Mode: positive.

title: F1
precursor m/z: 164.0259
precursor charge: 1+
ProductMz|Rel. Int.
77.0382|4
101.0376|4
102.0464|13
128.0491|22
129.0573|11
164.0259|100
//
Ion formula C9H7ClN+; adduct and structure open. May be an in-source fragment. RT 7.2 min.
Annotated peaks: 164.0259 precursor | 129.0573 C9H7N+• | 128.0491 C9H6N+ (HCl lost) | 102.0464 C8H6+• | 101.0376 C8H5+ (CH2ClN lost) | 77.0382 C6H5+ (C3H2ClN lost)

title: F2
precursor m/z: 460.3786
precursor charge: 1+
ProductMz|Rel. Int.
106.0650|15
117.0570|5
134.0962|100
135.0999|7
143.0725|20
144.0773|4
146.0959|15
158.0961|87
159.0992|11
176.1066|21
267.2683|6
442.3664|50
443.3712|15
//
C29H50NO3+; most likely C29H49NO3 as [M+H]+. No structure assigned. RT 20.1 min.
Ranked candidates for C29H49NO3 [M+H]+: CCCCCCCCCCCCCCCCCC(=O)NC(CO)C(O)C=Cc1ccccc1, p=21% | not listed, p=79%
Annotated peaks: 442.3664 C29H48NO2+ (H2O lost) | 267.2683 C18H35O+ (C11H15NO2 lost) | 176.1066 C11H14NO+ | 158.0961 C11H12N+ | 146.0959 C10H12N+ | 143.0725 C10H9N+• | 134.0962 C9H12N+ | 106.0650 C7H8N+

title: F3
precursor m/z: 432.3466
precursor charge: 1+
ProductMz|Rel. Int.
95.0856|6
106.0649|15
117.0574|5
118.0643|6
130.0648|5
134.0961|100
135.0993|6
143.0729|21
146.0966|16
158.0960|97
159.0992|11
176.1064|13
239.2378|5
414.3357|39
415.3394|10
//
C27H46NO3+; most likely C27H45NO3 as [M+H]+. No structure assigned. RT 19.3 min.
Annotated peaks: 414.3357 C27H44NO2+ (H2O lost) | 239.2378 C16H31O+ (C11H15NO2 lost) | 176.1064 C11H14NO+ | 158.0960 C11H12N+ | 146.0966 C10H12N+ | 143.0729 C10H9N+• | 134.0961 C9H12N+ | 130.0648 C9H8N+ | 118.0643 C8H8N+ | 106.0649 C7H8N+ | 95.0856 C7H11+

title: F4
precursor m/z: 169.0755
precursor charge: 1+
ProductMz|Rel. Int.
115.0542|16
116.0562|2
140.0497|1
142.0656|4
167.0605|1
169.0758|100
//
Norharman, C11H8N2, [M+H]+, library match (level 2). SMILES c1ccc2c(c1)[nH]c1cnccc12 Alternative with the same formula: Carboline (c1ccc2c(c1)[nH]c1ncccc12). Class: Indoles and derivatives. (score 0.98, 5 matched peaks). RT 3.8 min.
Annotated peaks: 169.0758 precursor | 142.0656 C10H8N+ (HCN lost) | 140.0497 C10H6N+ (CH3N lost) | 115.0542 C9H7+ (C2H2N2 lost)

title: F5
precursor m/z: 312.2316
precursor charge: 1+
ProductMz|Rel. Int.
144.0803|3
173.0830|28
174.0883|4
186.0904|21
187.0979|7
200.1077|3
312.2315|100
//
C21H30NO+; most likely C21H29NO as [M+H]+. No structure assigned. Likely class: Quinolines and derivatives. RT 12.3 min.
Ranked candidates for C21H29NO [M+H]+: CCCCCCC=CCCCc1cc(=O)c2ccccc2n1C (in silico), p=15% | CCCCCCCCC=CCc1[nH]c2ccccc2c(=O)c1C, p=10% | not listed, p=75%
Annotated peaks: 312.2315 precursor | 200.1077 C13H14NO+ (C8H16 lost) | 187.0979 C12H13NO+• | 186.0904 C12H12NO+ (C9H18 lost) | 173.0830 C11H11NO+• | 144.0803 C10H10N+ (C11H20O lost)

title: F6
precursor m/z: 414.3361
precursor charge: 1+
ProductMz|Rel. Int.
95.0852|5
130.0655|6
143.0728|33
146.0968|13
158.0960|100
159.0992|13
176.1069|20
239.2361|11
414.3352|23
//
Ion formula C27H44NO2+; adduct and structure open. RT 19.2 min.
Annotated peaks: 414.3352 precursor | 239.2361 C16H31O+ (C11H13NO lost) | 176.1069 C11H14NO+ | 158.0960 C11H12N+ | 146.0968 C10H12N+ | 143.0728 C10H9N+• | 130.0655 C9H8N+ | 95.0852 C7H11+

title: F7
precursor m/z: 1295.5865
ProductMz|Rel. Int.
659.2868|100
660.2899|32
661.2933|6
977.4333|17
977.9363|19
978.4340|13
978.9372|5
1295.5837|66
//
No annotation. RT 15.8 min.

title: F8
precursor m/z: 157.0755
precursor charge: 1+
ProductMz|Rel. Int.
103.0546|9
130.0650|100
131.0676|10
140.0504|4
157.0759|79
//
C10H9N2+; most likely C10H8N2 as [M+H]+. No structure assigned. RT 4.9 min.
Annotated peaks: 157.0759 precursor | 130.0650 C9H8N+ (HCN lost) | 103.0546 C8H7+ (C2H2N2 lost)

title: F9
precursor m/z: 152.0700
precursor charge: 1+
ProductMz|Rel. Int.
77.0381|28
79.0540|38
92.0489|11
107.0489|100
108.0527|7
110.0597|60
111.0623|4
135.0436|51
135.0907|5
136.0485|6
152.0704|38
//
Level 3: related to the [M+H]+ ion of N1-Methyl-2-pyridone-5-carboxamide, Cn1cc(C(=N)O)ccc1=O, with +CH -N (-0.9952 Da). Formula C8H9NO2, [M+H]+. The scaffold is a hypothesis. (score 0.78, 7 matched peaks). RT 1.3 min.
Annotated peaks: 152.0704 precursor | 135.0436 C8H7O2+ (NH3 lost) | 110.0597 C6H8NO+ (C2H2O lost) | 107.0489 C7H7O+ (CH3NO lost) | 92.0489 C6H6N+ (C2H4O2 lost) | 79.0540 C6H7+ (C2H3NO2 lost) | 77.0381 C6H5+ (C2H5NO2 lost)

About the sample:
Organism or sample type: Burkholderia
MS platform: impact
Extract: ethyl acetate
Time: 24 h
Medium: LB
Dataset: Burkholderia trimethoprim LB
